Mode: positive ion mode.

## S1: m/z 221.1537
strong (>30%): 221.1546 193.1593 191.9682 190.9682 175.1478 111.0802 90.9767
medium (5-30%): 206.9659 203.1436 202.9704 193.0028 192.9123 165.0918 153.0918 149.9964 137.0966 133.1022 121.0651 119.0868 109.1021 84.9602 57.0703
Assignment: Composition C14H21O2+; not identified further. It comes off at 0.3 min.
Fragment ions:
- 221.1546: C14H21O2+ (precursor)
- 203.1436: C14H19O+ loss of H2O
- 193.1593: C13H21O+ loss of CO
- 175.1478: C13H19+ loss of CH2O2
- 165.0918: C10H13O2+ loss of C4H8
- 153.0918: C9H13O2+ loss of C5H8
- 137.0966: C9H13O+ loss of C5H8O
- 121.0651: C8H9O+
- 111.0802: C7H11O+
- 109.1021: C8H13+
- 57.0703: C4H9+

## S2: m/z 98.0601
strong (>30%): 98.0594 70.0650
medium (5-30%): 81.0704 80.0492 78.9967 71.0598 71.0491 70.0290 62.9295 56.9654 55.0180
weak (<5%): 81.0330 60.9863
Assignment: Composition C5H8NO+; not identified further. It comes off at 0.5 min.
Fragment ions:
- 98.0594: C5H8NO+ (precursor)
- 81.0330: C5H5O+ loss of NH3
- 80.0492: C5H6N+ loss of H2O
- 71.0491: C4H7O+ loss of HCN
- 70.0650: C4H8N+ loss of CO
- 70.0290: C3H4NO+ loss of C2H4
- 55.0180: C3H3O+ loss of C2H5N

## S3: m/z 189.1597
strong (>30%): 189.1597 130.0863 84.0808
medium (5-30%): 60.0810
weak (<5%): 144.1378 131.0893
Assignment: [M+H]+, C9H20N2O2, C[N+](C)(C)CCCCC(N)C(=O)[O-], Nepsilon,nepsilon,nepsilon-trimethyllysine [level 2]. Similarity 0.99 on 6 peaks. It comes off at 0.6 min.
Fragment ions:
- 189.1597: C9H21N2O2+ (precursor)
- 144.1378: C8H18NO+ loss of CH3NO
- 130.0863: C6H12NO2+ loss of C3H9N
- 84.0808: C5H10N+
- 60.0810: C3H10N+ protonated trimethylamine

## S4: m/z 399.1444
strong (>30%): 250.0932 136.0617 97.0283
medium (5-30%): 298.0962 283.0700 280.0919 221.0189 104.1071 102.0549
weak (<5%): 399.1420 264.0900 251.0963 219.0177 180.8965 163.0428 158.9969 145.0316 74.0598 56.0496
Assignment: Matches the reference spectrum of S-adenosyl-L-methionine. Formula C15H22N6O5S, ion [M+H]+, structure C[S+](CCC(N)C(=O)[O-])CC1OC(n2cnc3c(N)ncnc32)C(O)C1O. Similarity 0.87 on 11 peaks. It comes off at 0.6 min.
Fragment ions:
- 399.1420: C15H23N6O5S+ (precursor)
- 298.0962: C11H16N5O3S+
- 264.0900: C10H18NO5S+ (piece *C1OC(C[S+](C)CCC(N)C(=O)[O-])C(O)C1O)
- 250.0932: C10H12N5O3+ (piece *CC1OC(n2cnc3c(N)ncnc32)C(O)C1O)
- 163.0428: C6H11O3S+
- 145.0316: C6H9O2S+
- 136.0617: C5H6N5+ protonated adenine
- 102.0549: C4H8NO2+
- 97.0283: C5H5O2+
- 74.0598: C3H8NO+
- 56.0496: C3H6N+

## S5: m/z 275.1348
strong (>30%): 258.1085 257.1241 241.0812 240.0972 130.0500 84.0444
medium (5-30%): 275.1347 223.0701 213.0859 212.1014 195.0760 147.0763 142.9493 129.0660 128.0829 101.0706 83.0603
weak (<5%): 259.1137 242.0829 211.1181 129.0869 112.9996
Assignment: Likely formula C10H18N4O5 ([M+H]+, ion C10H19N4O5+). Likely class: Carboxylic acids and derivatives. It comes off at 0.6 min.
Ranked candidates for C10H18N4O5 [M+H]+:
- H-Gln-Gln-OH, NC(=O)CCC(N)C(=O)NC(CCC(N)=O)C(=O)O (17%)
- Glutaminyl-Gamma-glutamate, NC(=O)CCC(N)C(=O)NC(=O)CCC(N)C(=O)O (3%)
- not listed (80%)
Fragment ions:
- 275.1347: C10H19N4O5+ (precursor)
- 258.1085: C10H16N3O5+ loss of NH3
- 257.1241: C10H17N4O4+ loss of H2O
- 240.0972: C10H14N3O4+ loss of H2O + NH3
- 213.0859: C9H13N2O4+ loss of CH6N2O
- 195.0760: C9H11N2O3+ loss of CH8N2O2
- 147.0763: C5H11N2O3+
- 130.0500: C5H8NO3+
- 129.0660: C5H9N2O2+
- 101.0706: C4H9N2O+
- 84.0444: C4H6NO+
- 83.0603: C4H7N2+

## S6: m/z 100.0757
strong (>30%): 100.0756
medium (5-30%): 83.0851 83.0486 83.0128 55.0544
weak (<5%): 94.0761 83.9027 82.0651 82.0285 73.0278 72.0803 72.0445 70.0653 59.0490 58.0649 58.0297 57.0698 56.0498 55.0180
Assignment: Composition C5H10NO+; not identified further. It comes off at 0.7 min.
Fragment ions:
- 100.0756: C5H10NO+ (precursor)
- 83.0486: C5H7O+ loss of NH3
- 82.0651: C5H8N+ loss of H2O
- 72.0803: C4H10N+ loss of CO
- 72.0445: C3H6NO+ loss of C2H4
- 70.0653: C4H8N+ loss of CH2O
- 59.0490: C3H7O+ loss of C2H3N
- 58.0649: C3H8N+ loss of C2H2O
- 58.0297: C2H4NO+ loss of C3H6
- 57.0698: C4H9+ loss of HNCO
- 56.0498: C3H6N+ loss of C2H4O
- 55.0544: C4H7+ loss of CH3NO
- 55.0180: C3H3O+ loss of C2H7N

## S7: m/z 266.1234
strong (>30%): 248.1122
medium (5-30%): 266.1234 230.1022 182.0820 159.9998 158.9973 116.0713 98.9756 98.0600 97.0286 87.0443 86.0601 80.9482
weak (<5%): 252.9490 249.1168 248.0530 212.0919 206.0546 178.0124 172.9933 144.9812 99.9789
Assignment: Likely formula C10H19NO7 ([M+H]+, ion C10H20NO7+). It comes off at 0.7 min.
Fragment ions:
- 266.1234: C10H20NO7+ (precursor)
- 248.1122: C10H18NO6+ loss of H2O
- 230.1022: C10H16NO5+ loss of 2 H2O
- 212.0919: C10H14NO4+ loss of 3 H2O
- 182.0820: C9H12NO3+ loss of CH8O4
- 116.0713: C5H10NO2+
- 98.0600: C5H8NO+
- 97.0286: C5H5O2+
- 87.0443: C4H7O2+
- 86.0601: C4H8NO+

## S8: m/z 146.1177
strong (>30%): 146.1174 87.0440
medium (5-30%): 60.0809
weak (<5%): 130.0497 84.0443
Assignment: Composition C7H16NO2+; not identified further. It comes off at 0.7 min.
Fragment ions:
- 146.1174: C7H16NO2+ (precursor)
- 87.0440: C4H7O2+ loss of C3H9N
- 60.0809: C3H10N+ loss of C4H6O2

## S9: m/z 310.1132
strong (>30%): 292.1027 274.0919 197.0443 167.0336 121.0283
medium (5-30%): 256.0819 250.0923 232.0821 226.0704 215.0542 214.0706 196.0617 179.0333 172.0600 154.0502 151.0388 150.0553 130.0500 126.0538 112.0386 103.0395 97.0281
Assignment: [M+H]+ of N-acetylneuraminate (C11H19NO9); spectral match. CC(=O)NC1C(O)CC(O)(C(=O)O)OC1C(O)C(O)CO The spectrum does not separate it from Aceneuramic acid (CC(=O)NC(C(O)CC(=O)C(=O)O)C(O)C(O)C(O)CO). It comes off at 0.7 min.
Fragment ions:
- 292.1027: C11H18NO8+ loss of H2O
- 274.0919: C11H16NO7+ loss of 2 H2O
- 256.0819: C11H14NO6+ loss of 3 H2O
- 250.0923: C9H16NO7+ loss of C2H4O2
- 232.0821: C9H14NO6+ loss of C2H6O3
- 226.0704: C10H12NO5+ loss of CH8O4
- 215.0542: C9H11O6+ loss of C2H9NO3
- 214.0706: C9H12NO5+ loss of C2H8O4
- 197.0443: C9H9O5+
- 179.0333: C9H7O4+
- 172.0600: C7H10NO4+
- 167.0336: C8H7O4+
- 154.0502: C7H8NO3+
- 151.0388: C8H7O3+
- 150.0553: C8H8NO2+
- 130.0500: C5H8NO3+
- 121.0283: C7H5O2+
- 112.0386: C5H6NO2+
- 103.0395: C4H7O3+

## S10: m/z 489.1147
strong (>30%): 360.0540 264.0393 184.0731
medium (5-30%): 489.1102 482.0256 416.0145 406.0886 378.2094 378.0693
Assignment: Composition C14H27N4O11P2+; not identified further. Likely class: Pyrimidine nucleotides. It comes off at 0.7 min.
Fragment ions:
- 489.1102: C14H27N4O11P2+ (precursor)
- 184.0731: C5H15NO4P+

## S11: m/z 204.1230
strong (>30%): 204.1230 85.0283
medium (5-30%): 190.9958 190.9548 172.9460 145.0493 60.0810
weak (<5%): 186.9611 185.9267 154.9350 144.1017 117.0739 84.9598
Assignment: Composition C9H18NO4+; not identified further. It comes off at 0.9 min.
Ranked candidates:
- Acetylcarnitine, CC(=O)OC(CC(=O)O)C[N+](C)(C)C as [M]+ (36%)
- (3-acetyloxy-3-carboxypropyl)-trimethylazanium, CC(=O)OC(CC[N+](C)(C)C)C(=O)[O-] as [M]+ (4%)
- not listed (60%)
Fragment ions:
- 204.1230: C9H18NO4+ (precursor)
- 145.0493: C6H9O4+ loss of C3H9N
- 144.1017: C7H14NO2+ loss of C2H4O2
- 85.0283: C4H5O2+
- 60.0810: C3H10N+

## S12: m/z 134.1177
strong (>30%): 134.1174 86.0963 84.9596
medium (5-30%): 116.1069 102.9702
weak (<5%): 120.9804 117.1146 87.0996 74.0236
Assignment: Composition C6H16NO2+; not identified further. It comes off at 1.0 min.
Fragment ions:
- 134.1174: C6H16NO2+ (precursor)
- 116.1069: C6H14NO+ loss of H2O
- 86.0963: C5H12N+ loss of CH4O2

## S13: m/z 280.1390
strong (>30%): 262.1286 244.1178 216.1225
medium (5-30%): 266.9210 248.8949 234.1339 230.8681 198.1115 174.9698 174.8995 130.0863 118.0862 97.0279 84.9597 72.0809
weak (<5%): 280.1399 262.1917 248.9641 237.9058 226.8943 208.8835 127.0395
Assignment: Likely formula C11H21NO7 ([M+H]+, ion C11H22NO7+). It comes off at 1.1 min.
Ranked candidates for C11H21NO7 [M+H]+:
- CC(C)C(NCC(=O)C(O)C(O)C(O)CO)C(=O)O (9%)
- N-(1-Deoxy-1-fructosyl)valine, CC(C)C(NCC1(O)OC(CO)C(O)C1O)C(=O)O (8%)
- N-(1-deoxy-fructopyranos-1-yl)-valine betaine, CC(C)C(NCC1(O)OCC(O)C(O)C1O)C(=O)O (6%)
- not listed (77%)
Fragment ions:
- 280.1399: C11H22NO7+ (precursor)
- 262.1286: C11H20NO6+ loss of H2O
- 244.1178: C11H18NO5+ loss of 2 H2O
- 234.1339: C10H20NO5+ loss of CH2O2
- 216.1225: C10H18NO4+ loss of CH2O2 + H2O
- 198.1115: C10H16NO3+ loss of CH6O4
- 130.0863: C6H12NO2+
- 127.0395: C6H7O3+
- 118.0862: C5H12NO2+
- 97.0279: C5H5O2+
- 72.0809: C4H10N+

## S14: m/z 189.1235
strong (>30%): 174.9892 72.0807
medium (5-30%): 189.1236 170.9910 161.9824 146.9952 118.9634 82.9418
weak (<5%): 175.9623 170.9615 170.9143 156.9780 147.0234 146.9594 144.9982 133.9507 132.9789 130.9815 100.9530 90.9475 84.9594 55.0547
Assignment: Likely formula C8H16N2O3 ([M+H]+, ion C8H17N2O3+). It comes off at 1.3 min.
Ranked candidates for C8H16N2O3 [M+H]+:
- Val-L-Ala, CC(NC(=O)C(N)C(C)C)C(=O)O (11%)
- not listed (89%)
Fragment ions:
- 189.1236: C8H17N2O3+ (precursor)
- 72.0807: C4H10N+

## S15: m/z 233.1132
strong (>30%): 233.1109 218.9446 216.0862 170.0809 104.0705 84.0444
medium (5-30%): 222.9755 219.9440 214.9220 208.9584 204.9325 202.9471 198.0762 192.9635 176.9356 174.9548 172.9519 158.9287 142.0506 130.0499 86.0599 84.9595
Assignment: Likely formula C9H16N2O5 ([M+H]+, ion C9H17N2O5+). Likely class: Carboxylic acids and derivatives. It comes off at 1.5 min.
Ranked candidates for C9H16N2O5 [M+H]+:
- gamma-Glutamyl-GABA, NC(CCC(=O)NCCCC(=O)O)C(=O)O (20%)
- CC(CNC(=O)CCC(N)C(=O)O)C(=O)O (11%)
- not listed (69%)
Fragment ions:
- 233.1109: C9H17N2O5+ (precursor)
- 216.0862: C9H14NO5+ loss of NH3
- 198.0762: C9H12NO4+ loss of H2O + NH3
- 170.0809: C8H12NO3+ loss of CH5NO2
- 142.0506: C6H8NO3+ loss of C3H9NO2
- 130.0499: C5H8NO3+
- 104.0705: C4H10NO2+
- 86.0599: C4H8NO+
- 84.0444: C4H6NO+

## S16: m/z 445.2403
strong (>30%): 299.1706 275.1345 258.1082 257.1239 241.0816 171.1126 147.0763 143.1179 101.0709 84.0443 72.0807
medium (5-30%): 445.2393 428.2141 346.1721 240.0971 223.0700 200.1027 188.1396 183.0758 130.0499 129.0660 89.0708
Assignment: Likely formula C18H32N6O7 ([M+H]+, ion C18H33N6O7+). Likely class: Polypeptides. It comes off at 1.5 min.
Ranked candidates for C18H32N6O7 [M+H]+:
- CC(NC(=O)C(N)C(C)C)C(=O)NC(CCC(N)=O)C(=O)NC(CCC(N)=O)C(=O)O (in silico) (13%)
- not listed (87%)
Fragment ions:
- 445.2393: C18H33N6O7+ (precursor)
- 428.2141: C18H30N5O7+ loss of NH3
- 346.1721: C13H24N5O6+ loss of C5H9NO
- 299.1706: C13H23N4O4+
- 275.1345: C10H19N4O5+
- 258.1082: C10H16N3O5+
- 257.1239: C10H17N4O4+
- 241.0816: C10H13N2O5+
- 240.0971: C10H14N3O4+
- 223.0700: C8H9N5O3+•
- 200.1027: C8H14N3O3+
- 188.1396: C8H18N3O2+
- 183.0758: C8H11N2O3+
- 171.1126: C8H15N2O2+
- 147.0763: C5H11N2O3+
- 143.1179: C7H15N2O+
- 130.0499: C5H8NO3+
- 129.0660: C5H9N2O2+
- 101.0709: C4H9N2O+
- 89.0708: C3H9N2O+
- 84.0443: C4H6NO+
- 72.0807: C4H10N+

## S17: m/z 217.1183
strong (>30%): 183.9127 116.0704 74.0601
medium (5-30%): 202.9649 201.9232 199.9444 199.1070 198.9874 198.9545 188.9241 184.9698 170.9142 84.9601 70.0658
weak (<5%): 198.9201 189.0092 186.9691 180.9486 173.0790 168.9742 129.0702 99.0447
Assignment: Likely formula C9H16N2O4 ([M+H]+, ion C9H17N2O4+). Likely class: Carboxylic acids and derivatives. It comes off at 1.6 min.
Ranked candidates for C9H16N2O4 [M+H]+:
- H-thr-pro-oh, CC(O)C(N)C(=O)N1CCCC1C(=O)O (19%)
- not listed (81%)
Fragment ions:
- 199.1070: C9H15N2O3+ loss of H2O
- 116.0704: C5H10NO2+
- 74.0601: C3H8NO+
- 70.0658: C4H8N+

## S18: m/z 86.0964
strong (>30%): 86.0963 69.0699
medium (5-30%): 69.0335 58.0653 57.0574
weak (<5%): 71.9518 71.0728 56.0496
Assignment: Composition C5H12N+; not identified further. It comes off at 1.8 min.
Fragment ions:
- 86.0963: C5H12N+ (precursor)
- 69.0699: C5H9+ loss of NH3
- 58.0653: C3H8N+ loss of C2H4
- 56.0496: C3H6N+ loss of C2H6

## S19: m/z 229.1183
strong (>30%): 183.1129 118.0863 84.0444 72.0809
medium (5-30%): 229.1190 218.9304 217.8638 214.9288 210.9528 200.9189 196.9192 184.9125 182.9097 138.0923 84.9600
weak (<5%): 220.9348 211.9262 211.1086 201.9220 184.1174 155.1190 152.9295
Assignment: Likely formula C10H16N2O4 ([M+H]+, ion C10H17N2O4+). Likely class: Carboxylic acids and derivatives. It comes off at 1.9 min.
Ranked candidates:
- Pyroglutamylvaline, CC(C)C(NC(=O)C1CCC(=O)N1)C(=O)O as [M+H]+ (18%)
- H-glu-val-oh, CC(C)C(NC(=O)C(N)CCC(=O)O)C(=O)O as [M+H-H2O]+ (5%)
- not listed (77%)
Fragment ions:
- 229.1190: C10H17N2O4+ (precursor)
- 183.1129: C9H15N2O2+ loss of CH2O2
- 118.0863: C5H12NO2+
- 84.0444: C4H6NO+
- 72.0809: C4H10N+

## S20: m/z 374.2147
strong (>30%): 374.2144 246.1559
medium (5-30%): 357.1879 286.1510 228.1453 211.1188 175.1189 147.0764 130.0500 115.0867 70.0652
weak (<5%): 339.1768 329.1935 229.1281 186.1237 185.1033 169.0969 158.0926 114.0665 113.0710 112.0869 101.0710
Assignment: Likely formula C14H27N7O5 ([M+H]+, ion C14H28N7O5+). It comes off at 2.1 min.
Ranked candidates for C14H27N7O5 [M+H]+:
- Ala-Arg-Gln, CC(N)C(=O)NC(CCCN=C(N)N)C(=O)NC(CCC(N)=O)C(=O)O (43%)
- not listed (57%)
Fragment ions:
- 374.2144: C14H28N7O5+ (precursor)
- 357.1879: C14H25N6O5+ loss of NH3
- 339.1768: C14H23N6O4+ loss of H2O + NH3
- 329.1935: C13H25N6O4+ loss of CH3NO
- 286.1510: C11H20N5O4+ loss of C3H8N2O
- 246.1559: C9H20N5O3+
- 228.1453: C9H18N5O2+
- 211.1188: C9H15N4O2+
- 186.1237: C8H16N3O2+
- 185.1033: C7H13N4O2+
- 175.1189: C6H15N4O2+
- 169.0969: C8H13N2O2+
- 158.0926: C6H12N3O2+
- 147.0764: C5H11N2O3+
- 130.0500: C5H8NO3+
- 115.0867: C5H11N2O+
- 114.0665: C4H8N3O+
- 113.0710: C5H9N2O+
- 112.0869: C5H10N3+
- 101.0710: C4H9N2O+
- 70.0652: C4H8N+

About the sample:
Organism: Mus musculus
MS platform: Q Exactive HF
Material: pancreatic islets
Dataset: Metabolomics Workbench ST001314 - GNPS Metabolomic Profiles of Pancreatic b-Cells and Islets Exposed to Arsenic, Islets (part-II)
